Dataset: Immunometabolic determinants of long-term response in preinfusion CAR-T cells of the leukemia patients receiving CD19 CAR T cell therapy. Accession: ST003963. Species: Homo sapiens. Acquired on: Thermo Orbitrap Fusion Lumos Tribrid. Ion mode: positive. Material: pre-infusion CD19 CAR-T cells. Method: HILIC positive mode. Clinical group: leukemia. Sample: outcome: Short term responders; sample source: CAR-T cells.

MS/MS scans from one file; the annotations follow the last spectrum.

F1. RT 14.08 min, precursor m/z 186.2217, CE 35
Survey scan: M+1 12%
strong (>30%): 186.2220 [C12H28N+ (precursor)]
medium (5-30%): 130.1591 [C8H20N+ from *N(CCCC)CCCC] 57.0698 [C4H9+ from *CCCC]
weak (<5%): 128.1435 [C8H18N+ from *N(CCCC)CCCC] 86.0963 [C5H12N+] 74.0964 [C4H12N+]
F2. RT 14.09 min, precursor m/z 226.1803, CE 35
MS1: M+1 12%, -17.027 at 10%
strong (>30%): 226.1806 [C13H24NO2+ (precursor)] 208.1695 180.1749 [C12H22N+ (loss of CH2O2)] 163.1481 [C12H19+ (loss of CH5NO2)] 107.0855 [C8H11+] 95.0854 [C7H11+] 93.0697 [C7H9+] 91.0541 83.0854 [C6H11+] 81.0697 [C6H9+] 69.0698 [C5H9+] 55.0541 [C4H7+]
medium (5-30%): 203.9941 198.1851 185.9829 161.9826 124.1123 [C8H14N+] 121.1010 [C9H13+] 97.1010 [C7H13+] 86.0599 79.0541 [C6H7+] 67.0543 [C5H7+]
F3. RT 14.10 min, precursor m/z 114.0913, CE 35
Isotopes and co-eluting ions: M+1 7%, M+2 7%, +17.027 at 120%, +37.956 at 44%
strong (>30%): 114.0914 [C6H12NO+ (precursor)]
medium (5-30%): 96.0808 [C6H10N+ (loss of H2O)] 79.0543 [C6H7+ (loss of H2O + NH3)] 72.0807 [C4H10N+ (loss of C2H2O)] 69.0699 [C5H9+ (loss of CH3NO)] 60.0444 [C2H6NO+ (loss of C4H6)] 55.0542 [C4H7+ (loss of C2H5NO)]
weak (<5%): 102.9115 97.0650 [C6H9O+ (loss of NH3)] 90.1254 73.0648 [C4H9O+ (loss of C2H3N)] 70.0652 [C4H8N+ (loss of C2H4O)] 68.0496 [C4H6N+ (loss of C2H6O)] 62.8885 56.0495 [C3H6N+ (loss of C3H6O)]
F4. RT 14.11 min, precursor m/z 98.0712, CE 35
strong (>30%): 98.0713 [C4H8N3+ (precursor)] 81.0446 [C4H5N2+ (loss of NH3)] 57.0447 [C2H5N2+ (loss of C2H3N)] 54.0338 [C3H4N+ (loss of CH4N2)]
medium (5-30%): 98.0680 81.0697 70.0650 56.0496 [C3H6N+ (loss of CH2N2)] 55.0541
weak (<5%): 84.9370 57.0698
F5. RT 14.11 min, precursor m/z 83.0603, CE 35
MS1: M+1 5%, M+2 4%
strong (>30%): 83.0604 [C4H7N2+ (precursor)]
medium (5-30%): 56.0495 [C3H6N+ (loss of HCN)]
weak (<5%): 69.0593 55.0543

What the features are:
F1 (186.2217): Tributylamine, C12H27N, [M+H]+, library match (level 2). SMILES C(CCC)N(CCCC)CCCC
F2 (226.1803): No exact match. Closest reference: FA 13:1;O2 ([M+H-H2O]+ 227.1642), shifted by -0.9840 (+HN -O). Ion formula C13H24NO2+. The formula is firmer than the structure.
F3 (114.0913): Ion formula C6H12NO+; adduct and structure open.
F4 (98.0712): Ion formula C4H8N3+; adduct and structure open.
F5 (83.0603): Ion C4H7N2+, likely [M+H]+ of C4H6N2; structure open.
Ranked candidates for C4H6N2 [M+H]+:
Fomepizole, Cc1cn[nH]c1: 0.14
4-methylimidazole, Cc1cnc[nH]1: 0.04
not listed: 0.82
